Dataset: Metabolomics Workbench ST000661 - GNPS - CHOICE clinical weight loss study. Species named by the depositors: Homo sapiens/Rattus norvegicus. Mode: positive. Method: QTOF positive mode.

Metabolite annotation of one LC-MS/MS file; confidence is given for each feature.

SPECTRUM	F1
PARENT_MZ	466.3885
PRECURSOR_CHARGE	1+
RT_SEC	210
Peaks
466.3885 [100] C28H52NO4+ precursor
448.3795 [71] C28H50NO3+
294.3137 [22]
430.3679 [20] C28H48NO2+
446.3745 [18]
406.3673 [12] C26H48NO2+
182.0880 [9]
178.0918 [8]
448.3174 [8]
179.0938 [6]
312.3248 [6] C20H42NO+
402.3790 [5]
137.0975 [4]
59.0665 [4]
206.1268 [3]
177.0927 [3]
400.3654 [2]
END
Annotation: Ion formula C28H52NO4+; adduct and structure open. Confidence 0.91.

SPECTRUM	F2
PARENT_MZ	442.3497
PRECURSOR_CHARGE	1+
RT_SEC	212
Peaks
382.2725 [100] C22H38O5+•
407.3174 [96] C25H43O4+
308.2384 [33]
337.2775 [30] C24H35N+•
145.0865 [22] C7H13O3+
424.3113 [17]
424.3633 [16]
425.3094 [14]
323.2582 [11] C20H35O3+
263.2299 [7]
248.1327 [5]
384.3123 [5] C22H42NO4+
342.2450 [5]
327.2893 [5] C20H39O3+
407.2587 [4]
98.9787 [3]
147.1217 [3]
67.0584 [3]
217.0214 [3]
217.0360 [3]
93.0749 [3]
163.1478 [2]
END
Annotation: Ion formula C25H48NO5+; adduct and structure open. Confidence 0.97.

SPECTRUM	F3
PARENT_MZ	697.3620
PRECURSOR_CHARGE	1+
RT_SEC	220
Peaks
655.3119 [100] C35H40FN8O4+
697.3576 [52] C38H46FN8O4+ precursor
581.2465 [51] C33H32FN5O4+•
543.2027 [43] C28H26FN7O4+•
599.2581 [33]
637.3012 [25] C35H38FN8O3+
637.3112 [19]
637.3361 [8]
599.2330 [4]
503.3628 [4]
393.0914 [3]
END
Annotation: Best formula C38H45FN8O4 as [M+H]+; not identified further.

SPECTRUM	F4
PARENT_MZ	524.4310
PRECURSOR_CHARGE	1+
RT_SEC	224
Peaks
524.4289 [100] C31H58NO5+ precursor
506.4194 [72] C31H56NO4+
464.3741 [37] C28H50NO4+
446.3649 [14] C28H48NO3+
488.4063 [6]
429.3366 [4] C28H45O3+
428.3498 [4]
136.0754 [3] C8H10NO+
184.0728 [2]
418.3704 [2]
402.3806 [2]
400.3600 [2]
END
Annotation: Ion formula probably C31H58NO5+. Confidence 0.73.

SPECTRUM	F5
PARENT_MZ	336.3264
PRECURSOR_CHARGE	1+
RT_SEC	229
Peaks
336.3262 [100] C22H42NO+ precursor
319.2993 [51] C22H39O+
301.2897 [15] C22H37+
95.0873 [6]
81.0720 [5]
69.0721 [5]
135.1174 [5] C10H15+
109.1014 [4] C8H13+
83.0869 [4]
121.1008 [4] C9H13+
97.1028 [4]
55.0580 [3]
147.1165 [3] C11H15+
67.0569 [3]
123.1172 [3] C9H15+
137.1330 [3] C10H17+
133.1010 [3] C10H13+
240.2327 [3] C15H30NO+
238.2162 [2] C15H28NO+
161.1328 [2] C12H17+
254.2487 [2] C16H32NO+
149.1323 [2] C11H17+
175.1469 [2]
119.0847 [2] C9H11+
205.1919 [2]
184.1700 [2]
212.2011 [2]
142.1235 [2]
END
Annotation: Ion formula C22H42NO+; adduct and structure open. Confidence 1.00.

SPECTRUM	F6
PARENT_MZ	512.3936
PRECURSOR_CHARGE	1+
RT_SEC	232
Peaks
421.3705 [100] C27H49O3+
512.3923 [71] C29H54NO6+ precursor
495.3670 [65] C29H51O6+
477.3582 [54] C29H49O5+
467.3763 [52] C28H51O5+
379.3572 [44] C25H47O2+
449.3592 [41]
407.3567 [20]
431.3685 [16]
389.3398 [16] C26H45O2+
403.3580 [15] C27H47O2+
335.3286 [15]
125.0606 [14] C7H9O2+
431.3408 [12] C27H45NO3+•
153.0760 [12] C5H13O5+
363.3268 [12] C24H43O2+
155.0717 [10]
139.0779 [9]
317.3202 [9] C23H41+
361.3089 [9] C24H41O2+
307.3008 [8] C21H39O+
417.3315 [8]
323.3270 [8]
181.1064 [7] C7H17O5+
391.3580 [7] C26H47O2+
137.0600 [7] C8H9O2+
459.3440 [6]
117.0592 [6]
END
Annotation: C29H54NO6+; most likely C29H50O6 as [M+NH4]+. No structure assigned. Confidence 0.85.

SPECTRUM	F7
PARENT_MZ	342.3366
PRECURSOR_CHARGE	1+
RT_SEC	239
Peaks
325.3104 [100] C21H41O2+
342.3367 [28] C21H44NO2+ precursor
307.3000 [18] C21H39O+
241.2164 [11] C15H29O2+
269.2457 [10]
227.2020 [10] C14H27O2+
199.1693 [10] C12H23O2+
255.2337 [9]
289.2895 [8] C21H37+
213.1832 [8]
149.1332 [8] C11H17+
71.0883 [7]
171.1383 [6] C10H19O2+
163.1471 [6]
57.0753 [6]
185.1537 [6] C11H21O2+
83.0874 [6]
85.1031 [6]
167.1433 [5] C11H19O+
209.1915 [5]
181.1585 [5] C12H21O+
135.1174 [5] C10H15+
125.0955 [5] C8H13O+
139.1126 [5] C9H15O+
129.0910 [5] C7H13O2+
157.1226 [5] C9H17O2+
153.1281 [4] C10H17O+
251.2381 [4]
END
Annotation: Ion formula C21H44NO2+; adduct and structure open. Confidence 0.99.
Ranked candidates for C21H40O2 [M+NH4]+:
- 10-[(1R,2S)-2-octylcyclopropyl]decanoic acid, CCCCCCCCC1CC1CCCCCCCCCC(=O)O: 0.10
- something else: 0.90

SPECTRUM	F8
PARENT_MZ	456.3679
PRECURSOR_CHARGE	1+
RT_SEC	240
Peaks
439.3412 [100] C26H47O5+
351.3260 [54] C23H43O2+
333.3159 [38] C23H41O+
456.3671 [33] C26H50NO5+ precursor
315.3054 [20] C23H39+
361.3094 [16] C24H41O2+
379.3202 [9] C24H43O3+
395.3546 [8] C25H47O3+
421.3283 [7]
317.3219 [7] C23H41+
335.3338 [7]
127.0759 [6] C7H11O2+
343.3003 [4]
277.2539 [3]
125.1324 [3]
81.0725 [3]
97.1019 [3]
177.1633 [3]
175.1490 [3]
397.3341 [2]
137.1337 [2]
71.0887 [2]
69.0746 [2]
133.1009 [2]
137.0957 [2]
109.1008 [2]
221.1888 [2]
85.1038 [2]
END
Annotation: C26H50NO5+; most likely C26H46O5 as [M+NH4]+. No structure assigned. Likely class: Fatty Acyls. Confidence 0.98.
Ranked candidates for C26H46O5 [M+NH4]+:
- CCCCCCCCCCCCCCCCCC=C1CC(CO)(COC(C)=O)OC1=O: 0.46
- something else: 0.54

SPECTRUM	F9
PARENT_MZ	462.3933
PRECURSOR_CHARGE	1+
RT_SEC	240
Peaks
462.3922 [100] C29H52NO3+ precursor
156.0657 [92] C7H10NO3+
445.3693 [38] C29H49O3+
444.3859 [31] C29H50NO2+
427.3560 [26] C29H47O2+
418.3450 [23] C27H46O3+•
139.0404 [22]
403.3580 [21] C27H47O2+
165.0914 [14] C10H13O2+
444.3498 [9]
137.0581 [7]
153.0898 [7]
177.0910 [6] C11H13O2+
416.3629 [6]
399.3649 [6] C28H47O+
151.0755 [5] C9H11O2+
427.3784 [5]
135.0793 [4]
155.0738 [4]
149.1140 [4]
444.4182 [4]
426.3473 [4]
420.3535 [4]
419.3499 [4]
416.3874 [4] C28H50NO+
402.3479 [4]
161.0940 [4]
251.1907 [3]
END
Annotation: Ion formula C29H52NO3+; adduct and structure open. Confidence 0.96.

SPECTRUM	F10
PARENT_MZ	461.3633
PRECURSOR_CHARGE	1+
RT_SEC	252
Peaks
461.3627 [100] C29H49O4+ precursor
419.3497 [34] C27H47O3+
401.3409 [30] C27H45O2+
335.3305 [7] C23H43O+
137.0594 [6] C8H9O2+
443.3512 [6] C29H47O3+
173.0955 [6] C12H13O+
183.0646 [5] C9H11O4+
127.0400 [4] C6H7O3+
383.3329 [4] C27H43O+
155.0697 [4] C8H11O3+
317.3181 [3]
425.3417 [3] C29H45O2+
149.1333 [2] C11H17+
167.0703 [2] C9H11O3+
165.1581 [2]
81.0719 [2]
187.1109 [2] C13H15O+
443.3754 [2]
99.0442 [2] C5H7O2+
189.1290 [2]
159.1153 [2]
401.3717 [2]
109.1015 [2] C8H13+
159.0814 [1] C11H11O+
57.0747 [1]
111.1171 [1] C8H15+
245.1979 [1]
END
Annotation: Ion formula C29H49O4+; adduct and structure open. Confidence 0.97.

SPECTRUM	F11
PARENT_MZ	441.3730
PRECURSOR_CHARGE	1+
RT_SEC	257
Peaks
441.3726 [100] C30H49O2+ precursor
423.3631 [48] C30H47O+
381.2678 [23]
301.2521 [11] C21H33O+
149.1320 [11] C11H17+
135.1162 [10] C10H15+
121.1027 [9]
159.1122 [8]
133.1015 [8] C10H13+
123.1151 [7]
173.1316 [6] C13H17+
203.1823 [6]
119.0831 [6]
147.1182 [6]
161.1356 [6]
231.1783 [5]
95.0872 [5]
193.1629 [5]
341.2937 [5]
163.1499 [4]
423.3922 [4]
175.1452 [4]
205.1571 [4]
339.3065 [4] C25H39+
191.1426 [3] C13H19O+
189.1634 [3] C14H21+
357.3225 [3]
213.1752 [3]
END
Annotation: Ion formula C30H49O2+; adduct and structure open. Confidence 0.99.

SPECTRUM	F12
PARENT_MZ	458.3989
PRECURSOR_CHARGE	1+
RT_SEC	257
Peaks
423.3621 [100] C30H47O+
441.3777 [32]
458.4000 [31] C30H52NO2+ precursor
191.1800 [22] C14H23+
135.1171 [18] C10H15+
121.1005 [14] C9H13+
215.1788 [13] C16H23+
153.1281 [13] C10H17O+
191.1422 [12] C13H19O+
175.1487 [12] C13H19+
147.1159 [11]
149.1339 [11]
189.1621 [10]
133.1004 [10] C10H13+
177.1620 [10]
107.0857 [9] C8H11+
231.2117 [9] C17H27+
119.0877 [8]
245.2256 [8] C18H29+
173.1317 [8] C13H17+
109.1027 [8]
257.2255 [8] C19H29+
163.1501 [8]
405.3550 [8]
95.0858 [8] C7H11+
123.1162 [8] C9H15+
229.1964 [7] C17H25+
161.1308 [7]
END
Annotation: C30H52NO2+; most likely C30H48O2 as [M+NH4]+. No structure assigned. Confidence 0.95.

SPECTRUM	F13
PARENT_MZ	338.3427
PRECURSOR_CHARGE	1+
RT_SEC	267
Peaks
338.3420 [100] C22H44NO+ precursor
321.3151 [32] C22H41O+
303.3037 [20] C22H39+
135.1169 [7] C10H15+
69.0731 [7]
83.0874 [7]
97.1025 [6]
57.0740 [5]
121.1013 [5] C9H13+
149.1322 [5] C11H17+
55.0583 [4]
95.0869 [4]
81.0717 [4]
71.0882 [3]
163.1478 [3] C12H19+
109.1022 [3] C8H13+
111.1170 [3] C8H15+
128.1074 [3] C7H14NO+
114.0914 [3] C6H12NO+
125.0968 [2] C8H13O+
123.1167 [2] C9H15+
107.0860 [2] C8H11+
282.2789 [2] C18H36NO+
268.2645 [2] C17H34NO+
177.1628 [2] C13H21+
142.1227 [2] C8H16NO+
97.0658 [2] C6H9O+
240.2320 [2] C15H30NO+
END
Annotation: Ion formula C22H44NO+; adduct and structure open. Confidence 1.00.

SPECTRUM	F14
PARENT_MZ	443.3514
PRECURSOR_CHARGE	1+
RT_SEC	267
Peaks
443.3526 [100] C29H47O3+ precursor
425.3405 [36] C29H45O2+
177.0913 [19] C11H13O2+
179.0698 [19] C10H11O3+
151.0749 [7] C9H11O2+
205.1295 [7]
83.0835 [6]
229.1195 [5]
123.1192 [4]
177.0514 [4]
165.0902 [4] C10H13O2+
111.1180 [4]
193.0853 [4] C11H13O3+
203.1122 [4]
201.0968 [4]
71.0866 [3]
69.0743 [3]
109.0993 [3]
159.0876 [2]
139.0757 [2] C8H11O2+
231.1374 [2] C15H19O2+
187.1140 [2]
81.0745 [2]
243.1396 [2] C16H19O2+
71.0516 [1]
221.1142 [1]
175.1560 [1]
END
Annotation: Ion formula C29H47O3+; adduct and structure open. Confidence 0.96.

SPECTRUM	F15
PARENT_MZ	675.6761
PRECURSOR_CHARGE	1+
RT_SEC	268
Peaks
338.3426 [100] C22H44NO+
675.6772 [27] C44H87N2O2+ precursor
321.3155 [12] C22H41O+
303.3047 [6] C22H39+
END
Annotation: Ion formula C44H87N2O2+; adduct and structure open. Likely class: Fatty Acyls. Confidence 0.98.

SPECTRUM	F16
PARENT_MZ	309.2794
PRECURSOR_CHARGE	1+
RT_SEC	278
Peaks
309.2793 [100] C20H37O2+ precursor
263.2369 [73] C18H31O+
245.2251 [48] C18H29+
95.0862 [13] C7H11+
81.0723 [10]
133.1023 [10] C10H13+
69.0728 [10]
97.1044 [9]
119.0864 [9] C9H11+
149.1323 [8] C11H17+
121.1029 [8]
147.1179 [8] C11H15+
83.0869 [8]
163.1481 [7] C12H19+
189.1653 [7]
161.1314 [7]
179.1788 [7] C13H23+
109.1018 [7] C8H13+
135.1167 [7] C10H15+
175.1476 [6]
55.0590 [6]
93.0727 [5]
195.0374 [5]
123.1161 [5] C9H15+
67.0571 [5]
107.0874 [5]
151.1498 [4]
226.1217 [4]
END
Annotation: C20H37O2+; most likely C20H36O2 as [M+H]+. No structure assigned. Confidence 0.94.

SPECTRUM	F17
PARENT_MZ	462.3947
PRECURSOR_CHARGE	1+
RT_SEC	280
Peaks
444.3834 [100] C29H50NO2+
462.3927 [43] C29H52NO3+ precursor
138.0913 [12] C8H12NO+
268.2978 [6]
416.3836 [5]
427.3585 [5] C29H47O2+
420.3568 [4]
416.4040 [2]
END
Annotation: Ion formula C29H52NO3+; adduct and structure open. Confidence 0.99.

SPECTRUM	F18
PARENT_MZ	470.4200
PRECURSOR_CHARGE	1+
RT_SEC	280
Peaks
270.2440 [100] C16H32NO2+
470.4230 [21] C28H56NO4+ precursor
203.0314 [10]
288.2549 [6] C16H34NO3+
88.0821 [3]
452.4025 [3]
END
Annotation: C28H56NO4+; most likely C28H55NO4 as [M+H]+. No structure assigned. Confidence 0.99.
Ranked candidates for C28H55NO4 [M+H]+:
- 2-[dodecanoyl(2-hydroxyethyl)amino]ethyl dodecanoate, CCCCCCCCCCCC(=O)OCCN(CCO)C(=O)CCCCCCCCCCC: 0.43
- 2-(2-dodecanoyloxyethylamino)ethyl dodecanoate, CCCCCCCCCCCC(=O)OCCNCCOC(=O)CCCCCCCCCCC: 0.08
- something else: 0.49

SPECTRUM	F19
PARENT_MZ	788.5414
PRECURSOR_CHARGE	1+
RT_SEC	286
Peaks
337.2720 [100] C21H37O3+
771.5204 [19] C42H76O10P+
770.5633 [10]
603.5237 [5]
753.5192 [4]
599.5062 [4]
700.4399 [2]
509.3434 [2]
END
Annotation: C42H79NO10P+; most likely C42H75O10P as [M+NH4]+. No structure assigned. Likely class: Glycerophospholipids. Confidence 0.94.

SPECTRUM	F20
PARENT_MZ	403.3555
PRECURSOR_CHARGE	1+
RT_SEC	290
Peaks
403.3587 [100] C27H47O2+ precursor
385.3469 [40] C27H45O+
137.0597 [36] C8H9O2+
161.0959 [8] C11H13O+
291.2322 [6] C19H31O2+
149.0956 [6] C10H13O+
203.1414 [6]
189.1279 [5] C13H17O+
175.1153 [5]
277.2187 [5]
319.2655 [5]
301.2527 [5] C21H33O+
177.1270 [4] C12H17O+
235.1696 [4] C15H23O2+
217.1614 [4]
329.2873 [4]
263.2020 [4] C17H27O2+
231.1737 [4] C16H23O+
273.2233 [3]
287.2429 [3]
161.1310 [3]
249.1854 [3] C16H25O2+
203.1766 [3]
245.1899 [3] C17H25O+
221.1549 [3] C14H21O2+
135.0791 [3]
165.0913 [2] C10H13O2+
163.1121 [2] C11H15O+
END
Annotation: Ion formula C27H47O2+; adduct and structure open. Confidence 0.99.

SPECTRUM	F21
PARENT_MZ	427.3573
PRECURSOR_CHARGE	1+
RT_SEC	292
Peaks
427.3575 [100] C29H47O2+ precursor
165.0907 [52] C10H13O2+
205.1223 [11] C13H17O2+
163.1101 [5]
345.2786 [5] C23H37O2+
191.1077 [5] C12H15O2+
399.3662 [3]
203.1075 [3] C13H15O2+
69.0720 [3]
177.0894 [3]
149.0966 [3] C10H13O+
109.1028 [2]
399.3276 [2] C27H43O2+
410.3301 [2]
137.0963 [2] C9H13O+
385.3479 [2] C27H45O+
231.1417 [2]
371.2945 [2] C25H39O2+
201.1292 [2]
219.1369 [2]
189.0893 [2]
135.1158 [2]
95.0863 [2]
409.3688 [2]
57.0727 [2]
409.3386 [1]
151.0778 [1]
175.1123 [1]
END
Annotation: Ion formula C29H47O2+; adduct and structure open. Confidence 0.99.
Ranked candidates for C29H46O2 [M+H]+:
- CC(C)=CCCC(C)=CCCC(C)CCCC1(C)CCc2c(C)c(O)c(C)c(C)c2O1: 0.24
- C=CC(C(C)CCC=C(C)CCCC(C)C)C1(C)CCc2c(C)c(O)c(C)c(C)c2O1: 0.05
- CC(C)=CCCC(C)=CCCC(C)=CCCC(C)CCc1c(C)c(O)c(C)c(C)c1O: 0.03
- something else: 0.68

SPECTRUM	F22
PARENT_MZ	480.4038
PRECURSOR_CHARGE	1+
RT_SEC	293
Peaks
463.3788 [100] C29H51O4+
445.3683 [95] C29H49O3+
403.3577 [47] C27H47O2+
480.4034 [41] C29H54NO4+ precursor
167.0717 [17]
417.3697 [16]
337.3461 [12] C23H45O+
399.3607 [9] C28H47O+
125.0606 [9] C7H9O2+
385.3459 [8] C27H45O+
427.3528 [8]
402.3383 [8] C26H44NO2+
127.0398 [7] C6H7O3+
259.2118 [6]
463.3193 [5]
291.1929 [5]
249.1876 [5]
319.3410 [5]
213.1287 [5] C15H17O+
137.0598 [4] C8H9O2+
375.3300 [4]
277.2110 [4]
389.2936 [4]
305.2469 [4]
57.0735 [4]
177.0921 [3]
375.3037 [3]
71.0551 [3]
END
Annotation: Ion formula C29H54NO4+; adduct and structure open. Confidence 1.00.
